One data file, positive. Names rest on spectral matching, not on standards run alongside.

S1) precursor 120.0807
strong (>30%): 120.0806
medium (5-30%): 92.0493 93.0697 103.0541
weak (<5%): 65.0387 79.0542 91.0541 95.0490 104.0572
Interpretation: The ion is C8H10N+. RT 2.9 min.
Peak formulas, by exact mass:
  120.0806: C8H10N+ precursor
  103.0541: C8H7+
  93.0697: C7H9+
  92.0493: C6H6N+
  91.0541: C7H7+
  79.0542: C6H7+
  65.0387: C5H5+

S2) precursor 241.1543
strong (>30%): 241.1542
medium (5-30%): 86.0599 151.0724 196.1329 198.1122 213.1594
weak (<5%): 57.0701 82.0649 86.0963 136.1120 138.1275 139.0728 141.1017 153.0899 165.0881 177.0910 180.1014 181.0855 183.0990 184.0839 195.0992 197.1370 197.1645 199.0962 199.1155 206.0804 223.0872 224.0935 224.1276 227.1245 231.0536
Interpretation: Tentative composition C12H21N2O3+. RT 2.9 min.
Peak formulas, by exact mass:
  241.1542: C12H21N2O3+ precursor
  224.1276: C12H18NO3+
  213.1594: C11H21N2O2+
  198.1122: C10H16NO3+
  197.1645: C11H21N2O+
  196.1329: C11H18NO2+
  184.0839: C8H12N2O3+•
  181.0855: C10H13O3+
  180.1014: C10H14NO2+
  177.0910: C11H13O2+
  153.0899: C9H13O2+
  141.1017: C7H13N2O+
  138.1275: C9H16N+
  86.0599: C4H8NO+
  57.0701: C4H9+

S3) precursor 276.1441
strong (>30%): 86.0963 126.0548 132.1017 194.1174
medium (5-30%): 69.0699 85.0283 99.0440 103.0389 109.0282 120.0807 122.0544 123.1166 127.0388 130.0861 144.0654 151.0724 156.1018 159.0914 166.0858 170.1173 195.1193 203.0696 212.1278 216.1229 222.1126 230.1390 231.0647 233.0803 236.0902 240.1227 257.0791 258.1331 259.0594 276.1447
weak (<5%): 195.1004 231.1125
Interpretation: Likely formula C12H21NO6 ([M+H]+, ion C12H22NO6+). Likely class: Carboxylic acids and derivatives. RT 2.9 min.
Ranked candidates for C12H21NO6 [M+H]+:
  CCC(C)C(NC(=O)CC(C)(O)CC(=O)O)C(=O)O (in silico) (0.17)
  none of these (0.83)
Peak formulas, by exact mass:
  276.1447: C12H22NO6+ precursor
  258.1331: C12H20NO5+
  240.1227: C12H18NO4+
  230.1390: C11H20NO4+
  222.1126: C12H16NO3+
  216.1229: C10H18NO4+
  212.1278: C11H18NO3+
  195.1004: C11H15O3+
  194.1174: C11H16NO2+
  170.1173: C9H16NO2+
  166.0858: C9H12NO2+
  156.1018: C8H14NO2+
  144.0654: C6H10NO3+
  132.1017: C6H14NO2+
  130.0861: C6H12NO2+
  127.0388: C6H7O3+
  126.0548: C6H8NO2+
  123.1166: C9H15+
  120.0807: C8H10N+
  109.0282: C6H5O2+
  103.0389: C4H7O3+
  99.0440: C5H7O2+
  86.0963: C5H12N+
  85.0283: C4H5O2+
  69.0699: C5H9+

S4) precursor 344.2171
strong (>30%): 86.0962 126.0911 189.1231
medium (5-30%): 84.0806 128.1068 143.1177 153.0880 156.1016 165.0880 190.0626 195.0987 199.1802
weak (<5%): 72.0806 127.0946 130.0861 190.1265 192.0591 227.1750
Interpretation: Likely formula C16H29N3O5 ([M+H]+, ion C16H30N3O5+). RT 3.0 min.
Ranked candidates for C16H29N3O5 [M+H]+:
  CC(=O)NCCCCC(NC(=O)C(CC(C)C)NC(C)=O)C(=O)O (in silico) (0.15)
  CCC(C)C(NC(C)=O)C(=O)NC(CCCCNC(C)=O)C(=O)O (in silico) (0.04)
  none of these (0.81)
Peak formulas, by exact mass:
  227.1750: C12H23N2O2+
  199.1802: C11H23N2O+
  189.1231: C8H17N2O3+
  156.1016: C8H14NO2+
  143.1177: C7H15N2O+
  128.1068: C7H14NO+
  126.0911: C7H12NO+
  86.0962: C5H12N+
  84.0806: C5H10N+

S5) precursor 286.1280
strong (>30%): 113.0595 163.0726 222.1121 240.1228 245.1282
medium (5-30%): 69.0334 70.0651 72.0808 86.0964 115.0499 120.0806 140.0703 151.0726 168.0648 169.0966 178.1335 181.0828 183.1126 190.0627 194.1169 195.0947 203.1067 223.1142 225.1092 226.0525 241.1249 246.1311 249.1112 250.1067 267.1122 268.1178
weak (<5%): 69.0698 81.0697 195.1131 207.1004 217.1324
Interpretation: Likely formula C13H19NO6 ([M+H]+, ion C13H20NO6+). RT 3.0 min.
Peak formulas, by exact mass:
  268.1178: C13H18NO5+
  250.1067: C13H16NO4+
  240.1228: C12H18NO4+
  222.1121: C12H16NO3+
  207.1004: C12H15O3+
  194.1169: C11H16NO2+
  168.0648: C8H10NO3+
  140.0703: C7H10NO2+
  120.0806: C8H10N+
  113.0595: C6H9O2+
  86.0964: C5H12N+
  81.0697: C6H9+
  72.0808: C4H10N+
  70.0651: C4H8N+
  69.0698: C5H9+
  69.0334: C4H5O+

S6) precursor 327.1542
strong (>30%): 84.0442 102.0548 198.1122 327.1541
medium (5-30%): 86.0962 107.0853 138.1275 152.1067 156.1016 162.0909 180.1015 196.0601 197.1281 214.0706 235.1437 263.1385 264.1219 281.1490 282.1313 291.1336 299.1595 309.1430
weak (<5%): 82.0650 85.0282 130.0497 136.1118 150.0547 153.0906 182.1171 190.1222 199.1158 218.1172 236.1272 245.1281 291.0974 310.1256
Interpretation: The ion is C15H23N2O6+. RT 3.0 min.
Peak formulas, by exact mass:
  327.1541: C15H23N2O6+ precursor
  309.1430: C15H21N2O5+
  299.1595: C14H23N2O5+
  291.1336: C15H19N2O4+
  281.1490: C14H21N2O4+
  264.1219: C14H18NO4+
  263.1385: C14H19N2O3+
  245.1281: C14H17N2O2+
  236.1272: C13H18NO3+
  235.1437: C13H19N2O2+
  218.1172: C13H16NO2+
  214.0706: C9H12NO5+
  198.1122: C10H16NO3+
  197.1281: C10H17N2O2+
  196.0601: C9H10NO4+
  182.1171: C10H16NO2+
  180.1015: C10H14NO2+
  162.0909: C10H12NO+
  156.1016: C8H14NO2+
  153.0906: C9H13O2+
  152.1067: C9H14NO+
  150.0547: C8H8NO2+
  138.1275: C9H16N+
  130.0497: C5H8NO3+
  107.0853: C8H11+
  102.0548: C4H8NO2+
  86.0962: C5H12N+
  85.0282: C4H5O2+
  84.0442: C4H6NO+
  82.0650: C5H8N+

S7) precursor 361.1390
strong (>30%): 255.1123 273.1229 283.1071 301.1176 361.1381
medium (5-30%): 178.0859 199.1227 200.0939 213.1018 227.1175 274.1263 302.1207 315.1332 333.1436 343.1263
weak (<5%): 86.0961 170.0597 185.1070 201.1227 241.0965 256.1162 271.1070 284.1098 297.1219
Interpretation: Likely formula C18H20N2O6 ([M+H]+, ion C18H21N2O6+). RT 3.1 min.
Ranked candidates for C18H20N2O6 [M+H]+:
  CC1=C(CCC(=O)O)C(=Cc2[nH]c(C=O)c(C)c2CCC(=O)O)NC1=O (in silico) (0.09)
  Cc1c(-c2[nH]c(C=O)c(CCC(=O)O)c2C)[nH]c(C=O)c1CCC(=O)O (in silico) (0.03)
  Cc1c(C=O)[nH]c(-c2[nH]c(C=O)c(C)c2CCC(=O)O)c1CCC(=O)O (in silico) (0.03)
  none of these (0.85)
Peak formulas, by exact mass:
  361.1381: C18H21N2O6+ precursor
  333.1436: C17H21N2O5+
  315.1332: C17H19N2O4+
  301.1176: C16H17N2O4+
  283.1071: C16H15N2O3+
  273.1229: C15H17N2O3+
  255.1123: C15H15N2O2+
  227.1175: C14H15N2O+
  213.1018: C13H13N2O+
  199.1227: C13H15N2+
  185.1070: C12H13N2+
  178.0859: C10H12NO2+

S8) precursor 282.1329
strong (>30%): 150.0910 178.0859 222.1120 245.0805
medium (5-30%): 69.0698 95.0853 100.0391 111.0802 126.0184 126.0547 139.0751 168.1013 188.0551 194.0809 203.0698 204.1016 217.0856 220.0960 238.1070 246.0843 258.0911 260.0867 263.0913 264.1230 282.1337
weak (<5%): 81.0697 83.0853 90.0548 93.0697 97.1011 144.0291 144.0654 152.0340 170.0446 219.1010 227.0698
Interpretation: Likely formula C14H19NO5 ([M+H]+, ion C14H20NO5+). RT 3.1 min.
Peak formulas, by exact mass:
  282.1337: C14H20NO5+ precursor
  264.1230: C14H18NO4+
  238.1070: C12H16NO4+
  222.1120: C12H16NO3+
  220.0960: C12H14NO3+
  219.1010: C13H15O3+
  217.0856: C13H13O3+
  204.1016: C12H14NO2+
  203.0698: C12H11O3+
  194.0809: C10H12NO3+
  188.0551: C7H10NO5+
  178.0859: C10H12NO2+
  170.0446: C7H8NO4+
  168.1013: C9H14NO2+
  152.0340: C7H6NO3+
  150.0910: C9H12NO+
  144.0654: C6H10NO3+
  139.0751: C8H11O2+
  126.0547: C6H8NO2+
  126.0184: C5H4NO3+
  111.0802: C7H11O+
  100.0391: C4H6NO2+
  97.1011: C7H13+
  95.0853: C7H11+
  93.0697: C7H9+
  83.0853: C6H11+
  81.0697: C6H9+
  69.0698: C5H9+

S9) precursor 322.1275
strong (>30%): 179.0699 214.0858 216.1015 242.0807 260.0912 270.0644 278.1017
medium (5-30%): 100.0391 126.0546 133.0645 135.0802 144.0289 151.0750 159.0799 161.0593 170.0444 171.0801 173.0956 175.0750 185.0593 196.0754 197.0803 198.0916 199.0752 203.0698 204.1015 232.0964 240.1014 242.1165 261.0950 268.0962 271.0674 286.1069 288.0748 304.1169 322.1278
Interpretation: Likely formula C16H19NO6 ([M+H]+, ion C16H20NO6+). RT 3.1 min.
Peak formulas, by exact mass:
  322.1278: C16H20NO6+ precursor
  304.1169: C16H18NO5+
  286.1069: C16H16NO4+
  278.1017: C14H16NO5+
  268.0962: C16H14NO3+
  260.0912: C14H14NO4+
  242.1165: C15H16NO2+
  242.0807: C14H12NO3+
  240.1014: C15H14NO2+
  232.0964: C13H14NO3+
  216.1015: C13H14NO2+
  214.0858: C13H12NO2+
  204.1015: C12H14NO2+
  203.0698: C12H11O3+
  199.0752: C13H11O2+
  198.0916: C13H12NO+
  197.0803: C10H13O4+
  196.0754: C13H10NO+
  185.0593: C12H9O2+
  179.0699: C10H11O3+
  175.0750: C11H11O2+
  173.0956: C12H13O+
  171.0801: C12H11O+
  170.0444: C7H8NO4+
  161.0593: C10H9O2+
  159.0799: C11H11O+
  151.0750: C9H11O2+
  144.0289: C5H6NO4+
  135.0802: C9H11O+
  133.0645: C9H9O+
  126.0546: C6H8NO2+
  100.0391: C4H6NO2+

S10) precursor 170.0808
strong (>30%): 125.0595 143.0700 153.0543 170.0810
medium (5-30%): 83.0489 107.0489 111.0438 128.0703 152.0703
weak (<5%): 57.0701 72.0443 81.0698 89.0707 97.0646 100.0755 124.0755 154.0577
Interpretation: The ion is C8H12NO3+. RT 3.1 min.
Peak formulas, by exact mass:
  170.0810: C8H12NO3+ precursor
  153.0543: C8H9O3+
  152.0703: C8H10NO2+
  143.0700: C7H11O3+
  128.0703: C6H10NO2+
  125.0595: C7H9O2+
  124.0755: C7H10NO+
  111.0438: C6H7O2+
  107.0489: C7H7O+
  100.0755: C5H10NO+
  97.0646: C6H9O+
  83.0489: C5H7O+

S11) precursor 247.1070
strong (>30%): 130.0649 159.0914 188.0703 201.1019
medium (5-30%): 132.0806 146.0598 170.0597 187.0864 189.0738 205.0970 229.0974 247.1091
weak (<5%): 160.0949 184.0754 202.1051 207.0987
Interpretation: Putatively N-Acetyltryptophan (C13H14N2O3, [M+H]+): CC(O)=NC(Cc1c[nH]c2ccccc12)C(=O)O. Compound class: Carboxylic acids and derivatives. RT 3.1 min.
Peak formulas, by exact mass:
  247.1091: C13H15N2O3+ precursor
  229.0974: C13H13N2O2+
  205.0970: C11H13N2O2+
  201.1019: C12H13N2O+
  188.0703: C11H10NO2+ from *C(Cc1c[nH]c2ccccc12)C(=O)O
  187.0864: C11H11N2O+
  184.0754: C12H10NO+
  170.0597: C11H8NO+
  159.0914: C10H11N2+ tryptophan immonium
  146.0598: C9H8NO+
  132.0806: C9H10N+ from *Cc1c[nH]c2ccccc12
  130.0649: C9H8N+ indolylmethyl (quinolinium)

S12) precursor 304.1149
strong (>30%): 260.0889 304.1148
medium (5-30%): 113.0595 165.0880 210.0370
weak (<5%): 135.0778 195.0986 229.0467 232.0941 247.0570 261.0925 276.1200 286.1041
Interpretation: Likely formula C14H19NO5 ([M+Na]+, ion C14H19NNaO5+). RT 3.2 min.
Peak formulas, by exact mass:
  304.1148: C14H19NNaO5+ precursor
  286.1041: C14H17NNaO4+
  276.1200: C13H19NNaO4+
  260.0889: C12H15NNaO4+
  232.0941: C11H15NNaO3+
  210.0370: C7H9NNaO5+
  195.0986: C9H16NaO3+
  165.0880: C8H14NaO2+
  135.0778: C7H12NaO+
  113.0595: C6H9O2+

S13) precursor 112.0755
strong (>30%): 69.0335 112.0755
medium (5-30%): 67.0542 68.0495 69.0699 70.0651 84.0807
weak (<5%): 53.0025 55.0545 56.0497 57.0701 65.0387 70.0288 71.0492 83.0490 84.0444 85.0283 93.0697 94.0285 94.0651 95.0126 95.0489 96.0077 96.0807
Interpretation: The ion is C6H10NO+. RT 3.2 min.
Ranked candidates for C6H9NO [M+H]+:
  N-Vinyl-2-pyrrolidone, C=CN1CCCC1=O (0.13)
  none of these (0.87)
Peak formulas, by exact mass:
  112.0755: C6H10NO+ precursor
  95.0489: C6H7O+
  84.0807: C5H10N+
  84.0444: C4H6NO+
  83.0490: C5H7O+
  71.0492: C4H7O+
  70.0651: C4H8N+
  70.0288: C3H4NO+
  69.0699: C5H9+
  69.0335: C4H5O+
  68.0495: C4H6N+
  67.0542: C5H7+
  65.0387: C5H5+
  57.0701: C4H9+
  56.0497: C3H6N+
  55.0545: C4H7+
  53.0025: C3HO+

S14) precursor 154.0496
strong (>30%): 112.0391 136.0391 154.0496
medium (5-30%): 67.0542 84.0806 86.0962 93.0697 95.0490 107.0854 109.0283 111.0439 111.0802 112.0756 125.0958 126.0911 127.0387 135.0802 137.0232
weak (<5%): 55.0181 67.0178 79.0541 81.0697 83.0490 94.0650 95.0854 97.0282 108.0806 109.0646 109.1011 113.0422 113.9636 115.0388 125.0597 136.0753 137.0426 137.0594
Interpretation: The ion is C7H8NO3+. RT 3.2 min.
Peak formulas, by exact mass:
  154.0496: C7H8NO3+ precursor
  137.0232: C7H5O3+
  136.0391: C7H6NO2+
  127.0387: C6H7O3+
  115.0388: C5H7O3+
  112.0391: C5H6NO2+
  111.0439: C6H7O2+
  109.0283: C6H5O2+
  95.0490: C6H7O+
  83.0490: C5H7O+
  79.0541: C6H7+
  67.0542: C5H7+
  67.0178: C4H3O+
  55.0181: C3H3O+

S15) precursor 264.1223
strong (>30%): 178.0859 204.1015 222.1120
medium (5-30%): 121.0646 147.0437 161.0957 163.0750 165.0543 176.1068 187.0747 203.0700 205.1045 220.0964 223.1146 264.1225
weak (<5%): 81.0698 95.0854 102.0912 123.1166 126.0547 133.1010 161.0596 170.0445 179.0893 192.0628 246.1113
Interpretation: The ion is C14H18NO4+. RT 3.2 min.
Peak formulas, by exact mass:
  264.1225: C14H18NO4+ precursor
  246.1113: C14H16NO3+
  222.1120: C12H16NO3+
  220.0964: C12H14NO3+
  204.1015: C12H14NO2+
  203.0700: C12H11O3+
  187.0747: C12H11O2+
  178.0859: C10H12NO2+
  176.1068: C11H14NO+
  170.0445: C7H8NO4+
  165.0543: C9H9O3+
  163.0750: C10H11O2+
  161.0957: C11H13O+
  147.0437: C9H7O2+
  126.0547: C6H8NO2+
  123.1166: C9H15+
  121.0646: C8H9O+
  102.0912: C5H12NO+
  95.0854: C7H11+
  81.0698: C6H9+

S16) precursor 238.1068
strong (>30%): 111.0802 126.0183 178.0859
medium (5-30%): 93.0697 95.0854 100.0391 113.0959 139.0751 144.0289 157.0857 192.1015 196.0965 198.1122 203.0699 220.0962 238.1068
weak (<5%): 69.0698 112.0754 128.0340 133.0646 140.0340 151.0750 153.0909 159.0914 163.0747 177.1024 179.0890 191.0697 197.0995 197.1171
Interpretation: The ion is C12H16NO4+. RT 3.2 min.
Peak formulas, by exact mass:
  238.1068: C12H16NO4+ precursor
  220.0962: C12H14NO3+
  203.0699: C12H11O3+
  196.0965: C10H14NO3+
  192.1015: C11H14NO2+
  178.0859: C10H12NO2+
  163.0747: C10H11O2+
  157.0857: C8H13O3+
  144.0289: C5H6NO4+
  139.0751: C8H11O2+
  126.0183: C5H4NO3+
  113.0959: C7H13O+
  112.0754: C6H10NO+
  111.0802: C7H11O+
  100.0391: C4H6NO2+
  95.0854: C7H11+
  93.0697: C7H9+
  69.0698: C5H9+

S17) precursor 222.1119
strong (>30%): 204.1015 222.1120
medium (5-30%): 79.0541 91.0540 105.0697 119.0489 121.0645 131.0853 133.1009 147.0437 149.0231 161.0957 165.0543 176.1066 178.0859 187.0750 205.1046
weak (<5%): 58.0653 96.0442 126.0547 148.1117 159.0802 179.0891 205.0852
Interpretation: The ion is C12H16NO3+. RT 3.2 min.
Peak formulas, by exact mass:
  222.1120: C12H16NO3+ precursor
  205.0852: C12H13O3+
  204.1015: C12H14NO2+
  187.0750: C12H11O2+
  178.0859: C10H12NO2+
  176.1066: C11H14NO+
  165.0543: C9H9O3+
  161.0957: C11H13O+
  159.0802: C11H11O+
  149.0231: C8H5O3+
  148.1117: C10H14N+
  147.0437: C9H7O2+
  133.1009: C10H13+
  131.0853: C10H11+
  126.0547: C6H8NO2+
  121.0645: C8H9O+
  119.0489: C8H7O+
  105.0697: C8H9+
  96.0442: C5H6NO+
  91.0540: C7H7+
  79.0541: C6H7+
  58.0653: C3H8N+

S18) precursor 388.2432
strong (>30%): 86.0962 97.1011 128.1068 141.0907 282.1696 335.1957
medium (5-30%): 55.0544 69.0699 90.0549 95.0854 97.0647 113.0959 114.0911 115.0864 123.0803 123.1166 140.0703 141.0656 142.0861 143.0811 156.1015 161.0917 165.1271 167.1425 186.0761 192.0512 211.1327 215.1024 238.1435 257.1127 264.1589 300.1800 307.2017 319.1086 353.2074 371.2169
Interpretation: Likely formula C18H30N2O6 ([M+NH4]+, ion C18H34N3O6+). RT 3.2 min.
Peak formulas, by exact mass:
  371.2169: C18H31N2O6+
  353.2074: C18H29N2O5+
  335.1957: C18H27N2O4+
  307.2017: C17H27N2O3+
  300.1800: C15H26NO5+
  282.1696: C15H24NO4+
  264.1589: C15H22NO3+
  257.1127: C11H17N2O5+
  238.1435: C13H20NO3+
  215.1024: C9H15N2O4+
  211.1327: C12H19O3+
  186.0761: C8H12NO4+
  167.1425: C11H19O+
  165.1271: C11H17O+
  161.0917: C6H13N2O3+
  156.1015: C8H14NO2+
  143.0811: C6H11N2O2+
  142.0861: C7H12NO2+
  141.0907: C8H13O2+
  141.0656: C6H9N2O2+
  140.0703: C7H10NO2+
  128.1068: C7H14NO+
  123.1166: C9H15+
  123.0803: C8H11O+
  115.0864: C5H11N2O+
  114.0911: C6H12NO+
  113.0959: C7H13O+
  97.1011: C7H13+
  97.0647: C6H9O+
  95.0854: C7H11+
  90.0549: C3H8NO2+
  86.0962: C5H12N+
  69.0699: C5H9+
  55.0544: C4H7+

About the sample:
Species: Alternaria
Mass spectrometer: Q Exactive
Preparation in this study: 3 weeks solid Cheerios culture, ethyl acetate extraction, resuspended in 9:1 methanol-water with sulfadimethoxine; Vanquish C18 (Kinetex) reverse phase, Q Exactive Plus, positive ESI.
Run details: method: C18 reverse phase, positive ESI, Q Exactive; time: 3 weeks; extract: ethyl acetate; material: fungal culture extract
Data set: Chemical and Genetic Fungal Diversity
Tags: LCMS, ALTERNARIA
